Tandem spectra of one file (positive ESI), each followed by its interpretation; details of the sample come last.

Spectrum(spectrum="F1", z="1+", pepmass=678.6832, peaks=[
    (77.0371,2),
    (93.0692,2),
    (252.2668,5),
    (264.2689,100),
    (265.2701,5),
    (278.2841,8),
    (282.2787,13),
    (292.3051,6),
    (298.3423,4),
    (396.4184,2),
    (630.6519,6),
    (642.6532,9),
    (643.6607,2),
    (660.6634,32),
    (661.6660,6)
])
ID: Cer 18:1;O2/26:0, C44H87NO3, [M+H]+; ceramide by its class-specific fragments. Eluted at 453 s.
Peak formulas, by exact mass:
- 660.6634: C44H86NO2+ loss of H2O
- 642.6532: C44H84NO+ loss of 2 H2O
- 630.6519: C43H84NO+ loss of CH4O2
- 282.2787: C18H36NO+
- 278.2841: C19H36N+
- 264.2689: C18H34N+
- 252.2668: C17H34N+

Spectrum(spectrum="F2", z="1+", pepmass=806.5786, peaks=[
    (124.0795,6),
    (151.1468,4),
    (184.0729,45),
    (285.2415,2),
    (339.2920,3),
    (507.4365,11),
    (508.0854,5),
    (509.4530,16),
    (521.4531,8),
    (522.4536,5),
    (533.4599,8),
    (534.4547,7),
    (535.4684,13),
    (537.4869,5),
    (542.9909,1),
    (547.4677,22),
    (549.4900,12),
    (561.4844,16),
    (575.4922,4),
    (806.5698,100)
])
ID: PC 38:6, C46H80NO8P, [M+H]+; phosphatidylcholine by its class-specific fragments. Eluted at 463 s.
Peak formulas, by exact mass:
- 806.5698: precursor
- 561.4844: C36H65O4+
- 537.4869: C34H65O4+
- 535.4684: C34H63O4+
- 533.4599: C37H59NO+•
- 522.4536: C32H60NO4+
- 521.4531: C33H61O4+
- 509.4530: C32H61O4+
- 184.0729: C5H15NO4P+

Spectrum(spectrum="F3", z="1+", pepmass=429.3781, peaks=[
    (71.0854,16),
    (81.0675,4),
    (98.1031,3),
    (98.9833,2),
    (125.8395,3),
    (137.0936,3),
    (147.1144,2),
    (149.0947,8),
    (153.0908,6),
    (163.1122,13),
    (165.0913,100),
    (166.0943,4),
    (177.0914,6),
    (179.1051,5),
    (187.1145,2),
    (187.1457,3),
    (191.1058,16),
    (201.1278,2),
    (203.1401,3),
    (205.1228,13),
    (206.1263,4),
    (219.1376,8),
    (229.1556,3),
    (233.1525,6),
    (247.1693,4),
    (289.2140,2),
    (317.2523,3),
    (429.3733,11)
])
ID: The ion is C29H49O2+. (p = 0.99). Eluted at 490 s.
Ranked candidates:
- Cc1c(C)c2c(c(C)c1O)C=CC(C)(CCCC(C)CCCC(C)CCCC(C)C)O2 as [M+H]+ 0.12
- Tocopherylquinone, CC1=C(C)C(=O)C(CCC(C)(O)CCCC(C)CCCC(C)CCCC(C)C)=C(C)C1=O as [M+H-H2O]+ 0.09
- Cc1c(C)c2c(c(C)c1O)CCC(C)(CCCC(C)CCCC(C)CCCC(C)(C)O)O2 as [M+H-H2O]+ 0.04
- 13-hydroxy-alpha-tocopherol, Cc1c(C)c2c(c(C)c1O)CCC(C)(CCCC(C)CCCC(C)CCCC(C)CO)O2 as [M+H-H2O]+ 0.03
- none of these 0.72
Peak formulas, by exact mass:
- 429.3733: precursor
- 233.1525: C15H21O2+ loss of C14H28
- 219.1376: C14H19O2+
- 205.1228: C13H17O2+
- 191.1058: C12H15O2+
- 177.0914: C11H13O2+
- 165.0913: C10H13O2+
- 163.1122: C11H15O+
- 153.0908: C9H13O2+
- 71.0854: C5H11+

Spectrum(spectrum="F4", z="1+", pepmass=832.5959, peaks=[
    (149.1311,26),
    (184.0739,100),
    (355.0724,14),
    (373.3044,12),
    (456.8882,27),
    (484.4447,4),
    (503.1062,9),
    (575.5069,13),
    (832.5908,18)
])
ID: Level 3: PC 40:7 | C48H82NO8P | [M+H]+. Eluted at 493 s.
Peak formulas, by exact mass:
- 832.5908: precursor
- 355.0724: C19H16O5P+
- 184.0739: C5H15NO4P+

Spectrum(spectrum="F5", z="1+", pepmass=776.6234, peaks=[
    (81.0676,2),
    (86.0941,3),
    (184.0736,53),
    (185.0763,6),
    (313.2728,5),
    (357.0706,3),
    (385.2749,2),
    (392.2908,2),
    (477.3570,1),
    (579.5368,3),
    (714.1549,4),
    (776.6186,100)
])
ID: phosphatidylcholine; PC 35:0; C43H86NO8P; [M+H]+. Eluted at 414 s.
Peak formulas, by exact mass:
- 776.6186: precursor
- 313.2728: C19H37O3+
- 184.0736: C5H15NO4P+

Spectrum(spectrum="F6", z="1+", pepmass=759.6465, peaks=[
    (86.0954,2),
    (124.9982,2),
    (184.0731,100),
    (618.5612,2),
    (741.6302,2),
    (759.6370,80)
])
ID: SM 38:1;O2, C43H87N2O6P, [M+H]+; sphingomyelin by its class-specific fragments. Eluted at 407 s.
Peak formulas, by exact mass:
- 759.6370: precursor
- 184.0731: C5H15NO4P+

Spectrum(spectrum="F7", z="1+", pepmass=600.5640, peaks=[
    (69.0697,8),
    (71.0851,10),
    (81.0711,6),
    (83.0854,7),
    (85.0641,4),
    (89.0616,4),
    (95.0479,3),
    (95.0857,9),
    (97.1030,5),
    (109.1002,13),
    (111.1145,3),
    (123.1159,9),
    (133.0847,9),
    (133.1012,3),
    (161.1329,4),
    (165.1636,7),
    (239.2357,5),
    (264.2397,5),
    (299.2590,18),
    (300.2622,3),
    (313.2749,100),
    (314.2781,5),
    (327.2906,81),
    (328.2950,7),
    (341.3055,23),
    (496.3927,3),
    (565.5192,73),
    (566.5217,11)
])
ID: Fragments are those of a diacylglycerol. Mass fits DG 16:0_17:0, C36H70O5, as [M+NH4]+. Eluted at 422 s.
Peak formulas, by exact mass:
- 565.5192: C36H69O4+ loss of H2O + NH3
- 341.3055: C21H41O3+
- 327.2906: C20H39O3+
- 313.2749: C19H37O3+
- 299.2590: C18H35O3+
- 239.2357: C16H31O+
- 165.1636: C12H21+
- 161.1329: C12H17+
- 123.1159: C9H15+
- 109.1002: C8H13+
- 95.0857: C7H11+
- 83.0854: C6H11+
- 71.0851: C5H11+
- 69.0697: C5H9+

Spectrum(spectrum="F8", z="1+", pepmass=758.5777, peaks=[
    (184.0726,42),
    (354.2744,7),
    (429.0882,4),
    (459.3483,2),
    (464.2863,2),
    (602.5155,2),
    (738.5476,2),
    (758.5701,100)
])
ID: phosphatidylcholine; PC 34:2; C42H80NO8P; [M+H]+. Eluted at 428 s.
Peak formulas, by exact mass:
- 758.5701: precursor
- 602.5155: C38H68NO4+ loss of C4H13O4P
- 354.2744: C17H41NO4P+
- 184.0726: C5H15NO4P+

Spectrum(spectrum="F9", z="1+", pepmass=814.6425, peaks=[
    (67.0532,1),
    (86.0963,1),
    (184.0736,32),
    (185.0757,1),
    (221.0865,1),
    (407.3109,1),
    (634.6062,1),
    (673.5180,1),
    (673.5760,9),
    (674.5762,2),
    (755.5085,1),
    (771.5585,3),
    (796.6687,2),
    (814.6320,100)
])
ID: phosphatidylcholine; PC 38:2; C46H88NO8P; [M+H]+. Sum composition; the individual chains are not resolved. Eluted at 414 s.
Peak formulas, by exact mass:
- 814.6320: precursor
- 673.5760: C43H77O5+ loss of C3H12NO3P
- 184.0736: C5H15NO4P+

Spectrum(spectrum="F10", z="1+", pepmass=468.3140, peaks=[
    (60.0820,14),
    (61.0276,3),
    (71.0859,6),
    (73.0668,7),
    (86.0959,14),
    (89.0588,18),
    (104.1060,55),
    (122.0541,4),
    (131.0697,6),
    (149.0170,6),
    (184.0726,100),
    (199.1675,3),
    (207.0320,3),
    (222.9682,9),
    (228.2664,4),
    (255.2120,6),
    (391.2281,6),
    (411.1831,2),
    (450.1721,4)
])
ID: Lipid: LPC 14:0 (C22H46NO7P, [M+H]+). Eluted at 192 s.
Peak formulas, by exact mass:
- 255.2120: C19H27+
- 184.0726: C5H15NO4P+
- 131.0697: C6H11O3+
- 104.1060: C5H14NO+
- 89.0588: C4H9O2+
- 86.0959: C5H12N+
- 71.0859: C5H11+

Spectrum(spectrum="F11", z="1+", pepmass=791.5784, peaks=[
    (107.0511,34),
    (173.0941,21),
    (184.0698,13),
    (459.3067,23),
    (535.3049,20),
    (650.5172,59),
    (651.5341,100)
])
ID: No confident match or formula. Eluted at 605 s.

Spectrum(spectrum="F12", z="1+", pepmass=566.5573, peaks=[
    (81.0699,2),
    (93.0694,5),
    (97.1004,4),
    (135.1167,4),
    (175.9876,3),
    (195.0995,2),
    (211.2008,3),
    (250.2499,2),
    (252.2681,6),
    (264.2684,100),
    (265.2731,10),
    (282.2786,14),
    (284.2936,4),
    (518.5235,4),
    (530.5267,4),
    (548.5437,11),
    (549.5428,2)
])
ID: Cer 18:1;O2/18:0, C36H71NO3, [M+H]+; ceramide by its class-specific fragments. Eluted at 407 s.
Peak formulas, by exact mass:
- 284.2936: C18H38NO+
- 282.2786: C18H36NO+
- 264.2684: C18H34N+
- 252.2681: C17H34N+
- 135.1167: C10H15+
- 93.0694: C7H9+

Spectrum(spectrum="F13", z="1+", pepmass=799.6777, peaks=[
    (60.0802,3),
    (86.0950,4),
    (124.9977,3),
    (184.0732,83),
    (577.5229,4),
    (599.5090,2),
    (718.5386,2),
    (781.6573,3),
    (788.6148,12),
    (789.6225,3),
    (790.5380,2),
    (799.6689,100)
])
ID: Lipid: SM 41:2;O2 (C46H91N2O6P, [M+H]+). Eluted at 408 s.
Peak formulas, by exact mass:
- 799.6689: precursor
- 184.0732: C5H15NO4P+
- 60.0802: C3H10N+

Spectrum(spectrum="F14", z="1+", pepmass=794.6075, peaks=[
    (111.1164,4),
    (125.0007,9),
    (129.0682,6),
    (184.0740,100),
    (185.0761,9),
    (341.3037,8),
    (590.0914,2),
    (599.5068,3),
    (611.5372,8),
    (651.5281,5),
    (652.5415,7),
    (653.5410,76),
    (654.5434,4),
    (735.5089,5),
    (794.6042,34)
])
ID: Lipid: PC O-38:5 (C46H84NO7P, [M+H]+). Eluted at 389 s.
Peak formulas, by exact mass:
- 794.6042: precursor
- 652.5415: C39H75NO4P+ loss of C7H10O3
- 611.5372: C41H71O3+ loss of C5H14NO4P
- 341.3037: C21H41O3+
- 184.0740: C5H15NO4P+
- 125.0007: C2H6O4P+
- 111.1164: C8H15+

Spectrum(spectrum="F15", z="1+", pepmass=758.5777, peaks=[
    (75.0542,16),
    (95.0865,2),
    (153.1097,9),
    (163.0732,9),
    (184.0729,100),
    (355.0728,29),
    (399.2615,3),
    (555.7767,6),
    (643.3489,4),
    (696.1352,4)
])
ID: Lipid: PC 34:2 (C42H80NO8P, [M+H]+). Eluted at 536 s.
Peak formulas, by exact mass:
- 184.0729: C5H15NO4P+

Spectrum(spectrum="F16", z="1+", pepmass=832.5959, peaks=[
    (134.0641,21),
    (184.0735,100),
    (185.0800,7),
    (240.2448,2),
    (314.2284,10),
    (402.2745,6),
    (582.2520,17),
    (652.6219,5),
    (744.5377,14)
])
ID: Fragments are those of a phosphatidylcholine. Mass fits PC 40:7, C48H82NO8P, as [M+H]+. Eluted at 620 s.
Peak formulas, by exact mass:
- 402.2745: C21H41NO4P+
- 185.0800: C9H13O4+
- 184.0735: C5H15NO4P+

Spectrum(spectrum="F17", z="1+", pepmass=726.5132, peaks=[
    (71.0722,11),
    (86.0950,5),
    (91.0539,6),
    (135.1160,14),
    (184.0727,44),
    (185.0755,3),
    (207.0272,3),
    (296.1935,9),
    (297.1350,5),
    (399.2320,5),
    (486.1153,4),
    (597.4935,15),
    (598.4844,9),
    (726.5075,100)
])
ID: Level 3: PC 32:4 | C40H72NO8P | [M+H]+. Sum composition; the individual chains are not resolved. Eluted at 332 s.
Peak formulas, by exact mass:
- 726.5075: precursor
- 598.4844: C38H64NO4+ loss of C2H9O4P
- 399.2320: C28H31O2+
- 184.0727: C5H15NO4P+
- 135.1160: C10H15+
- 91.0539: C7H7+

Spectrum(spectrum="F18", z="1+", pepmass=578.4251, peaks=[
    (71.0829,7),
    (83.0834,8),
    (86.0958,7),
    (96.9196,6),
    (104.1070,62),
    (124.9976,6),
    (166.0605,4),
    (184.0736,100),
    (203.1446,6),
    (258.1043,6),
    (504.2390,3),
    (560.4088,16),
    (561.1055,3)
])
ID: lysophosphatidylcholine; LPC 22:1; C30H60NO7P; [M+H]+. Eluted at 287 s.
Peak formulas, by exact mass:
- 560.4088: C30H59NO6P+ loss of H2O
- 184.0736: C5H15NO4P+
- 104.1070: C5H14NO+
- 86.0958: C5H12N+

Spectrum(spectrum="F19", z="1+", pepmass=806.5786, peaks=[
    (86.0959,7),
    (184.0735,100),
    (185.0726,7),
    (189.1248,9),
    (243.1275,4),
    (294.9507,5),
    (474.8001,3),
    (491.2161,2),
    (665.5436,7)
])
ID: Lipid: PC 38:6 (C46H80NO8P, [M+H]+). Eluted at 562 s.
Peak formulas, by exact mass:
- 184.0735: C5H15NO4P+
- 86.0959: C5H12N+

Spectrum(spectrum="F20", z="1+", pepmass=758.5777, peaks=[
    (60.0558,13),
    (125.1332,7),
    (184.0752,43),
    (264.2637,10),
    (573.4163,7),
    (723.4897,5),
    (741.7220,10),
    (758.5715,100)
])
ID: Lipid PC 34:2 (C42H80NO8P, [M+H]+); chains and positions are not fixed. (p = 0.92). Eluted at 503 s.
Peak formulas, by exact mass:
- 758.5715: precursor
- 184.0752: C12H10NO+
- 125.1332: C9H17+

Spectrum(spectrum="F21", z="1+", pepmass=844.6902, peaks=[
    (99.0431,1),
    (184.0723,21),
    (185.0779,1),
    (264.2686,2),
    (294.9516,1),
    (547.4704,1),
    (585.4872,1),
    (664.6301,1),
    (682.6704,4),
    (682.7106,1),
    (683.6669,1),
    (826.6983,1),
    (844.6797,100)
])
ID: Lipid: PC 40:1 (C48H94NO8P, [M+H]+). Eluted at 429 s.
Peak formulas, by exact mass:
- 844.6797: precursor
- 683.6669: C47H87O2+ loss of CH8NO6P
- 682.6704: C43H88NO4+ loss of C5H7O4P
- 547.4704: C35H63O4+
- 264.2686: C18H34N+
- 184.0723: C5H15NO4P+

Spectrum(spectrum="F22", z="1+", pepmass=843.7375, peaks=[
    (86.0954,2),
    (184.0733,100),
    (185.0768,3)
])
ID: SM 44:1;O2, C49H99N2O6P, [M+H]+; sphingomyelin by its class-specific fragments. Only the total of carbons and double bonds is known. Eluted at 444 s.
Peak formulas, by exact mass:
- 184.0733: C5H15NO4P+

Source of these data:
Instrument: 6560 Q-TOF LC/MS
Study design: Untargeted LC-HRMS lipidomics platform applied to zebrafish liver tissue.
Run details: run type: pooled QC
Project: Lipidomics of zebrafish liver tissues
Keywords: lipidomics
Accession: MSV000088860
